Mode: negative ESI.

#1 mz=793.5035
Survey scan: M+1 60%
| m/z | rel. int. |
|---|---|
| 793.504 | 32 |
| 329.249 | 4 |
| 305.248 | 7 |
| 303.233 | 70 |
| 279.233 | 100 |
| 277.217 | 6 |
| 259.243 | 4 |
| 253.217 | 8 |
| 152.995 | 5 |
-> Level 3: PG 18:2_20:4 | C44H75O10P | [M-H]-. RT 3.6 min. Energy setting: 30.
Peak formulas, by exact mass: 152.995 C3H6O5P- | 253.217 C16H29O2- | 277.217 C18H29O2- | 279.233 C18H31O2- | 303.233 C20H31O2- | 305.248 C20H33O2- | 329.249 C22H33O2- | 793.504 C44H74O10P- precursor

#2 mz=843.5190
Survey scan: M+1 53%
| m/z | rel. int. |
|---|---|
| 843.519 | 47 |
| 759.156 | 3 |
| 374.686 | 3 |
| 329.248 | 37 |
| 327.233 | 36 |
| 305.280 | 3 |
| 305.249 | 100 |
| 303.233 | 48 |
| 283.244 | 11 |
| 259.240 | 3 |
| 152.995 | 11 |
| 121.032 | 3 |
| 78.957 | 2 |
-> Fragments are those of a phosphatidylglycerol (or its isomer BMP). Mass fits PG 42:9, C48H77O10P, as [M-H]-. Only the total of carbons and double bonds is known. RT 3.6 min. Energy setting: 30.
Peak formulas, by exact mass: 283.244 C21H31- | 303.233 C20H31O2- | 305.249 C20H33O2- | 327.233 C22H31O2- | 329.248 C22H33O2- | 843.519 C48H76O10P- precursor

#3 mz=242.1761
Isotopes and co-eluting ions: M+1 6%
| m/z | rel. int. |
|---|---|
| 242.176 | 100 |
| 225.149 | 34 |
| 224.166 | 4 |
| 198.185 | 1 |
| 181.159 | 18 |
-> C13H24NO3-; most likely C13H25NO3 as [M-H]-. No structure assigned. Likely class: Fatty Acyls. RT 2.7 min. Energy setting: 30.
Peak formulas, by exact mass: 181.159 C12H21O- | 224.166 C13H22NO2- | 225.149 C13H21O3- | 242.176 C13H24NO3- precursor
Structure candidates for C13H25NO3 [M-H]-, most likely first: 13-amino-13-oxotridecanoic acid, NC(=O)CCCCCCCCCCCC(=O)O (in silico): 0.17 | other: 0.83

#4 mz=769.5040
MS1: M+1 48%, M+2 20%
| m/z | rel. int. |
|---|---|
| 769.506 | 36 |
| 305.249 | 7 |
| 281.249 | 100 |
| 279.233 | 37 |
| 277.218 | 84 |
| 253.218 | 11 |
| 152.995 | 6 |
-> phosphatidylglycerol (or its isomer BMP); PG 36:4; C42H75O10P; [M-H]-. RT 3.7 min. Energy setting: 30.
Peak formulas, by exact mass: 152.995 C3H6O5P- | 253.218 C16H29O2- | 277.218 C18H29O2- | 279.233 C18H31O2- | 281.249 C18H33O2- | 305.249 C20H33O2- | 769.506 C42H74O10P- precursor

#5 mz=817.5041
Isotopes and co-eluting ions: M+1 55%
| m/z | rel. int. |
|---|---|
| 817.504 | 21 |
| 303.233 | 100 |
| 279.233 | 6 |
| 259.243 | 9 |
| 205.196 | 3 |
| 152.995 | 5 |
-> Lipid: PG 20:4_20:4 (C46H75O10P, [M-H]-). Chain lengths come from the fragments; sn-positions and double-bond positions are open. RT 3.6 min. Energy setting: 30.
Peak formulas, by exact mass: 152.995 C3H6O5P- | 259.243 C19H31- | 279.233 C18H31O2- | 303.233 C20H31O2- | 817.504 C46H74O10P- precursor

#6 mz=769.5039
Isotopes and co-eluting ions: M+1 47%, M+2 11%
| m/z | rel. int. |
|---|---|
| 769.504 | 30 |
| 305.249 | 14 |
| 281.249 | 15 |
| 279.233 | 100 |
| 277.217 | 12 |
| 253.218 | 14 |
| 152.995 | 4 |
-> Level 3: PG 18:2_18:2 | C42H75O10P | [M-H]-. RT 3.7 min. Energy setting: 30.
Peak formulas, by exact mass: 152.995 C3H6O5P- | 253.218 C16H29O2- | 277.217 C18H29O2- | 279.233 C18H31O2- | 281.249 C18H33O2- | 305.249 C20H33O2- | 769.504 C42H74O10P- precursor

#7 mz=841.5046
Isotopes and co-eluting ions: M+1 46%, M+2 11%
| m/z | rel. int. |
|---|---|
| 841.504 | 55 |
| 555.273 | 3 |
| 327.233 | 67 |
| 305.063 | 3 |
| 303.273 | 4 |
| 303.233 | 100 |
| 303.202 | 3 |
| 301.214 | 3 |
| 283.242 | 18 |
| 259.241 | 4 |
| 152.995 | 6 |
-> [M-H]- of PG 20:4_22:6, C48H75O10P (rule-based lipid annotation). RT 3.5 min. Energy setting: 30.
Peak formulas, by exact mass: 152.995 C3H6O5P- | 303.233 C20H31O2- | 327.233 C22H31O2- | 841.504 C48H74O10P- precursor

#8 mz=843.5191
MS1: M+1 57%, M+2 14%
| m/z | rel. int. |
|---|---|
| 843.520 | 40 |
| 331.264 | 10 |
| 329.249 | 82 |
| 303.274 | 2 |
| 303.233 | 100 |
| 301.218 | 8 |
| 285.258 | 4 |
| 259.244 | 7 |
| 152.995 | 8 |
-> Fragments are those of a phosphatidylglycerol (or its isomer BMP). Mass fits PG 20:4_22:5, C48H77O10P, as [M-H]-. Double-bond positions are not determined. RT 3.6 min. Energy setting: 30.
Peak formulas, by exact mass: 259.244 C19H31- | 303.233 C20H31O2- | 329.249 C22H33O2- | 331.264 C22H35O2- | 843.520 C48H76O10P- precursor

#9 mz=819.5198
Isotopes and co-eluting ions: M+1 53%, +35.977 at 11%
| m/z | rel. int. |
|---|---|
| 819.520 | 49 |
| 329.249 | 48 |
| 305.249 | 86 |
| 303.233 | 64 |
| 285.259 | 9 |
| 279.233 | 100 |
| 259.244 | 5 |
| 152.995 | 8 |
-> Level 3: PG 40:7 | C46H77O10P | [M-H]-. Only the total of carbons and double bonds is known. RT 3.7 min. Energy setting: 30.
Peak formulas, by exact mass: 259.244 C19H31- | 279.233 C18H31O2- | 285.259 C21H33- | 303.233 C20H31O2- | 305.249 C20H33O2- | 329.249 C22H33O2- | 819.520 C46H76O10P- precursor

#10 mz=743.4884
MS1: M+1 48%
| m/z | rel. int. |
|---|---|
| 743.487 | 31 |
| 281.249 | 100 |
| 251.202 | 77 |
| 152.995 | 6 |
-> PG 16:2_18:1, C40H73O10P, [M-H]-; phosphatidylglycerol (or its isomer BMP) by its class-specific fragments. RT 3.7 min. Energy setting: 30.
Peak formulas, by exact mass: 152.995 C3H6O5P- | 251.202 C16H27O2- | 281.249 C18H33O2- | 743.487 C40H72O10P- precursor

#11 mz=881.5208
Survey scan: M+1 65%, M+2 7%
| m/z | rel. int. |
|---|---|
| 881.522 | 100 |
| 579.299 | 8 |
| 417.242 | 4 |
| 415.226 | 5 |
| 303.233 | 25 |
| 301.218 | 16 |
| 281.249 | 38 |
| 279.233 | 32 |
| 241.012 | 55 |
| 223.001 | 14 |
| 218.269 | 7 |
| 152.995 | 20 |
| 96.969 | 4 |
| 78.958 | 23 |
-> [M-H]- of PI 38:6, C47H79O13P (rule-based lipid annotation). Sum composition; the individual chains are not resolved. RT 3.8 min. Energy setting: 30.
Peak formulas, by exact mass: 223.001 C6H8O7P- | 241.012 C6H10O8P- | 279.233 C18H31O2- | 281.249 C18H33O2- | 301.218 C20H29O2- | 303.233 C20H31O2- | 415.226 C21H36O6P- | 417.242 C21H38O6P- | 881.522 C47H78O13P- precursor

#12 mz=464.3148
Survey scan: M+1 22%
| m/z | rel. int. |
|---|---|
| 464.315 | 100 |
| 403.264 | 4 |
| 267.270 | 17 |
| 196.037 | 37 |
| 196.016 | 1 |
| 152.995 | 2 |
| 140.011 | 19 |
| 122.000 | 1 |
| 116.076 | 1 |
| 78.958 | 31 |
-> Composition C23H47NO6P-; not identified further. Likely class: Glycerophospholipids. RT 2.4 min. Energy setting: 30.
Peak formulas, by exact mass: 140.011 C2H7NO4P- | 152.995 C3H6O5P- | 196.037 C5H11NO5P- | 267.270 C18H35O- | 464.315 C23H47NO6P- precursor

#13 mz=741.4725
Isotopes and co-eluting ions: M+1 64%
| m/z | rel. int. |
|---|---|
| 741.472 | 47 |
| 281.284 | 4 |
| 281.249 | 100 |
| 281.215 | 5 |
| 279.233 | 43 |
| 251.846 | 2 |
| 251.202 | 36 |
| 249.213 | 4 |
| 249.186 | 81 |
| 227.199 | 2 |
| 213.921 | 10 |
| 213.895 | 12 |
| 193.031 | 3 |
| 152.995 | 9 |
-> Fragments are those of a phosphatidylglycerol (or its isomer BMP). Mass fits PG 34:4, C40H71O10P, as [M-H]-. RT 3.5 min. Energy setting: 30.
Peak formulas, by exact mass: 249.186 C16H25O2- | 251.202 C16H27O2- | 279.233 C18H31O2- | 281.249 C18H33O2- | 741.472 C40H70O10P- precursor

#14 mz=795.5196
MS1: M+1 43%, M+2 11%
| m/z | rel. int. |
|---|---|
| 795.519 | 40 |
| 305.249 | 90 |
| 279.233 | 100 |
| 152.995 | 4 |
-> C44H76O10P-; most likely C44H77O10P as [M-H]-. No structure assigned. Likely class: Glycerophospholipids. RT 3.8 min. Energy setting: 30.
Peak formulas, by exact mass: 279.233 C18H31O2- | 305.249 C20H33O2- | 795.519 C44H76O10P- precursor

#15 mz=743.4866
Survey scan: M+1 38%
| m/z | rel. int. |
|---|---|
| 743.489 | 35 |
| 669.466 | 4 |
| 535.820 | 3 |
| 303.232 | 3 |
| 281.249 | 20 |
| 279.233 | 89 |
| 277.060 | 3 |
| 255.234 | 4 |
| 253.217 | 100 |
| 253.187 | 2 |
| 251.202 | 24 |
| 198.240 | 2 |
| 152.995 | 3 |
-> Head-group and chain ions give phosphatidylglycerol (or its isomer BMP): PG 16:1_18:2, C40H73O10P, [M-H]-. RT 3.6 min. Energy setting: 30.
Peak formulas, by exact mass: 251.202 C16H27O2- | 253.217 C16H29O2- | 279.233 C18H31O2- | 281.249 C18H33O2- | 743.489 C40H72O10P- precursor

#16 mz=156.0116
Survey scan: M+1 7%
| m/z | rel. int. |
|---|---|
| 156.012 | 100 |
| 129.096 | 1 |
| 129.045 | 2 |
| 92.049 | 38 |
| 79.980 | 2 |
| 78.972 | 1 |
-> No annotation. RT 2.6 min. Energy setting: 30.

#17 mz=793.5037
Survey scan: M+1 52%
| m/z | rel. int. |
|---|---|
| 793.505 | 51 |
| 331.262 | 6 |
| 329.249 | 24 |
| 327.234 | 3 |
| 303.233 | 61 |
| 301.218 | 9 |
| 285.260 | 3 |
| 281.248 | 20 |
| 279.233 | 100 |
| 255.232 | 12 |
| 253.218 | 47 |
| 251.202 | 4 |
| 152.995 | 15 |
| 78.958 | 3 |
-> [M-H]- of PG 38:6, C44H75O10P (rule-based lipid annotation). RT 3.7 min. Energy setting: 30.
Peak formulas, by exact mass: 152.995 C3H6O5P- | 253.218 C16H29O2- | 279.233 C18H31O2- | 281.248 C18H33O2- | 301.218 C20H29O2- | 303.233 C20H31O2- | 329.249 C22H33O2- | 793.505 C44H74O10P- precursor

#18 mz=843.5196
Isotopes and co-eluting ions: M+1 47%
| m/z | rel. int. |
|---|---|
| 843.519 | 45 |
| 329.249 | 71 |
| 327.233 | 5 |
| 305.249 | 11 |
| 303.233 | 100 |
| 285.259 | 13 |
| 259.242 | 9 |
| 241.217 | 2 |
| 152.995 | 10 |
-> PG 20:4_22:5, C48H77O10P, [M-H]-; phosphatidylglycerol (or its isomer BMP) by its class-specific fragments. RT 3.8 min. Energy setting: 30.
Peak formulas, by exact mass: 259.242 C19H31- | 285.259 C21H33- | 303.233 C20H31O2- | 305.249 C20H33O2- | 327.233 C22H31O2- | 329.249 C22H33O2- | 843.519 C48H76O10P- precursor

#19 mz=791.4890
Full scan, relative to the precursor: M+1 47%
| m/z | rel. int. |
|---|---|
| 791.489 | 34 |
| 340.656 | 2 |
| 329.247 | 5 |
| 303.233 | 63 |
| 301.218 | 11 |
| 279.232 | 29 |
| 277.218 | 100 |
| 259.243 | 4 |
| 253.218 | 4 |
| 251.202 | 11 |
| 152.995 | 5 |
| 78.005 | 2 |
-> Level 3: PG 18:3_20:4 | C44H73O10P | [M-H]-. Double-bond positions are not determined. RT 3.4 min. Energy setting: 30.
Peak formulas, by exact mass: 152.995 C3H6O5P- | 251.202 C16H27O2- | 277.218 C18H29O2- | 279.232 C18H31O2- | 301.218 C20H29O2- | 303.233 C20H31O2- | 791.489 C44H72O10P- precursor

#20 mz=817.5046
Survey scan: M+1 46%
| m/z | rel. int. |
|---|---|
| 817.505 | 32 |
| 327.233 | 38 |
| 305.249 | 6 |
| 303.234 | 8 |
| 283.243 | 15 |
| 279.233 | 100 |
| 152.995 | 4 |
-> PG 18:2_22:6, C46H75O10P, [M-H]-; phosphatidylglycerol (or its isomer BMP) by its class-specific fragments. RT 3.5 min. Energy setting: 30.
Peak formulas, by exact mass: 279.233 C18H31O2- | 283.243 C21H31- | 303.234 C20H31O2- | 305.249 C20H33O2- | 327.233 C22H31O2- | 817.505 C46H74O10P- precursor

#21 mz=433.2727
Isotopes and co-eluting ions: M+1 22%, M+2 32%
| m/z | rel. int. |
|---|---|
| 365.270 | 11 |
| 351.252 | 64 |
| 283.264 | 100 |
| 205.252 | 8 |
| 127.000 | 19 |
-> Unknown. RT 3.1 min. Energy setting: 30.

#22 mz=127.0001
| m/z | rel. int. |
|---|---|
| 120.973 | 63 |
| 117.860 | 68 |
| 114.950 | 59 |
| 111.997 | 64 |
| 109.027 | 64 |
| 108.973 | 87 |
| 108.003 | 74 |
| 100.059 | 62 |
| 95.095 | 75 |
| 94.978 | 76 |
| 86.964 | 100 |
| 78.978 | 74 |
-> Not annotated. RT 2.5 min. Energy setting: 30.

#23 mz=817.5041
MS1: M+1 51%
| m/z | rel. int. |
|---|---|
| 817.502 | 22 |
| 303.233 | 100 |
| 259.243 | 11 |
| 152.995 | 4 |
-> Best ion formula, uncertain: C46H74O10P-. RT 3.6 min. Energy setting: 30.
Peak formulas, by exact mass: 259.243 C19H31- | 303.233 C20H31O2- | 817.502 C46H74O10P- precursor

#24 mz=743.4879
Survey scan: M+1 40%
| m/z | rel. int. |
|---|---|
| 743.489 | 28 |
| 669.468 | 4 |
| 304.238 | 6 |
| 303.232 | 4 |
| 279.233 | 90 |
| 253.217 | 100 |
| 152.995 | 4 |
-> [M-H]- of PG 16:1_18:2, C40H73O10P (rule-based lipid annotation). RT 3.6 min. Energy setting: 30.
Peak formulas, by exact mass: 152.995 C3H6O5P- | 253.217 C16H29O2- | 279.233 C18H31O2- | 303.232 C20H31O2- | 743.489 C40H72O10P- precursor

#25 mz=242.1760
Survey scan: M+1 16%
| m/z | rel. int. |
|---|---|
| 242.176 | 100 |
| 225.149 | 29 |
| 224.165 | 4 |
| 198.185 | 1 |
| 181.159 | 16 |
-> C13H24NO3-; most likely C13H25NO3 as [M-H]-. No structure assigned. RT 2.8 min. Energy setting: 30.
Peak formulas, by exact mass: 181.159 C12H21O- | 224.165 C13H22NO2- | 225.149 C13H21O3- | 242.176 C13H24NO3- precursor
Structure candidates for C13H25NO3 [M-H]-, most likely first: 13-amino-13-oxotridecanoic acid, NC(=O)CCCCCCCCCCCC(=O)O (in silico): 0.17 | other: 0.83

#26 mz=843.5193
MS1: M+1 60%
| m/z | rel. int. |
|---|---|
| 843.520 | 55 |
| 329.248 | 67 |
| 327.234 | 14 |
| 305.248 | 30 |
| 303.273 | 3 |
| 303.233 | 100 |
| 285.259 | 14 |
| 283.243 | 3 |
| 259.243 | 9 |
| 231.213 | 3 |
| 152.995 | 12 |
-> Lipid: PG 20:4_22:5 (C48H77O10P, [M-H]-). RT 3.7 min. Energy setting: 30.
Peak formulas, by exact mass: 152.995 C3H6O5P- | 259.243 C19H31- | 285.259 C21H33- | 303.233 C20H31O2- | 305.248 C20H33O2- | 329.248 C22H33O2- | 843.520 C48H76O10P- precursor

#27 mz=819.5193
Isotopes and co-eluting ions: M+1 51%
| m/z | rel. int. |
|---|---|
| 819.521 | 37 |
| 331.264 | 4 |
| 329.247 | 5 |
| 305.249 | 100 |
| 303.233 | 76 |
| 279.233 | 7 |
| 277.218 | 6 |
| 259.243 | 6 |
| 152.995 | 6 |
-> Head-group and chain ions give phosphatidylglycerol (or its isomer BMP): PG 20:3_20:4, C46H77O10P, [M-H]-. RT 3.7 min. Energy setting: 30.
Peak formulas, by exact mass: 152.995 C3H6O5P- | 259.243 C19H31- | 277.218 C18H29O2- | 279.233 C18H31O2- | 303.233 C20H31O2- | 305.249 C20H33O2- | 331.264 C22H35O2- | 819.521 C46H76O10P- precursor

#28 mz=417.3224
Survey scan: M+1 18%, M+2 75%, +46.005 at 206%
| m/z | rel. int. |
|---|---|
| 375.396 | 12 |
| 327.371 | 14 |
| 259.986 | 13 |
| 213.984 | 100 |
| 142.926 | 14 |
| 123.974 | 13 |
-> No annotation. RT 3.6 min. Energy setting: 30.

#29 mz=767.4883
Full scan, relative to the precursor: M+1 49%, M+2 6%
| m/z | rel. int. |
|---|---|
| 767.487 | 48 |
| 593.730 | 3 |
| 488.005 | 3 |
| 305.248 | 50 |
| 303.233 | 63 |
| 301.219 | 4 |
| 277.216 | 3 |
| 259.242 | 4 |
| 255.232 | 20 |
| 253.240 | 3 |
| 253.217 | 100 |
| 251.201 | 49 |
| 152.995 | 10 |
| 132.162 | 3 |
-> [M-H]- of PG 36:5, C42H73O10P (rule-based lipid annotation). RT 3.6 min. Energy setting: 30.
Peak formulas, by exact mass: 251.201 C16H27O2- | 253.217 C16H29O2- | 255.232 C16H31O2- | 259.242 C19H31- | 303.233 C20H31O2- | 305.248 C20H33O2- | 767.487 C42H72O10P- precursor

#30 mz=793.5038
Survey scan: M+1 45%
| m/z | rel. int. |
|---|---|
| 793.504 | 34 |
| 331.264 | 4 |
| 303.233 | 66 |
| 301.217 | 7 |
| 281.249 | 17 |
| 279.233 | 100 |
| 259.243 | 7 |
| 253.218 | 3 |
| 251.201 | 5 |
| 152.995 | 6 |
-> Head-group and chain ions give phosphatidylglycerol (or its isomer BMP): PG 18:2_20:4, C44H75O10P, [M-H]-. Chain lengths come from the fragments; sn-positions and double-bond positions are open. RT 3.7 min. Energy setting: 30.
Peak formulas, by exact mass: 152.995 C3H6O5P- | 251.201 C16H27O2- | 259.243 C19H31- | 279.233 C18H31O2- | 281.249 C18H33O2- | 301.217 C20H29O2- | 303.233 C20H31O2- | 331.264 C22H35O2- | 793.504 C44H74O10P- precursor

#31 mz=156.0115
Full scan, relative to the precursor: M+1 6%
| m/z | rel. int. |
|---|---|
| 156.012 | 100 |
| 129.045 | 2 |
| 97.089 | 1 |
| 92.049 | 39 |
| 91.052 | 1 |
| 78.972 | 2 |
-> No annotation. RT 3.4 min. Energy setting: 30.

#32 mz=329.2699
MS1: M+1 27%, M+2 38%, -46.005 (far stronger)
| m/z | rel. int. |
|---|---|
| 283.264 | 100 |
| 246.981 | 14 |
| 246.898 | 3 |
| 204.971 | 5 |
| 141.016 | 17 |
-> Composition C19H37O4-; not identified further. Likely class: Fatty Acyls. RT 3.1 min. Energy setting: 30.
Peak formulas, by exact mass: 283.264 C18H35O2-

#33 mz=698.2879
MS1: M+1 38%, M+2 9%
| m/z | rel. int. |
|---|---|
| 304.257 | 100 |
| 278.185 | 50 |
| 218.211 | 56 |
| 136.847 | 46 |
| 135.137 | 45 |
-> Formula C29H40F3N9O8 ([M-H]-), rings plus double bonds: 13. No structure assigned. RT 2.4 min. Energy setting: 30.
Peak formulas, by exact mass: 304.257 C16H32F2N3-

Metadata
Source: Homo sapiens
Instrument: Thermo Q Exactive HF hybrid Orbitrap
Preparation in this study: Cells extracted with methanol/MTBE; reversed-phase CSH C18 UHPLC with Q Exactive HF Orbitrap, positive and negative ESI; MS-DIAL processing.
This injection: time: 12 days; method: reversed phase C18, negative mode; material: iPSC-derived cardiomyocytes; treatment: fatty acid supplementation; genotype: HADHA mutant; mass range: lowmz
Dataset: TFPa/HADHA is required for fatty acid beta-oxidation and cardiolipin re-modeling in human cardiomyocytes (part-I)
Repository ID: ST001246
